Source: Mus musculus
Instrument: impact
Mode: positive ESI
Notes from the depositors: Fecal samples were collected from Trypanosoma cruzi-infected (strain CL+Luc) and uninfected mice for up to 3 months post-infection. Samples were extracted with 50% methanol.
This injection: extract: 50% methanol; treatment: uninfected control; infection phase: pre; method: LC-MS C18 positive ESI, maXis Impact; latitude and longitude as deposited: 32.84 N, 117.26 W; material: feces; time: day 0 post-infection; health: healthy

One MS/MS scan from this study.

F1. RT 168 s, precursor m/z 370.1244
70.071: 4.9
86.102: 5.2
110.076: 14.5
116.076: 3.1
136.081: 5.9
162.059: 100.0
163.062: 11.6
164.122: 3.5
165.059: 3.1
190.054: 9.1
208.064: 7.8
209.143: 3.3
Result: Ion C16H21FN3O4S+; neutral C16H20FN3O4S, RDBE 8; structure open.
Peak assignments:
- 136.081 C5H14NOS+
- 162.059 C6H12NO2S+
- 208.064 C7H14NO4S+ (C9H7FN2 lost)
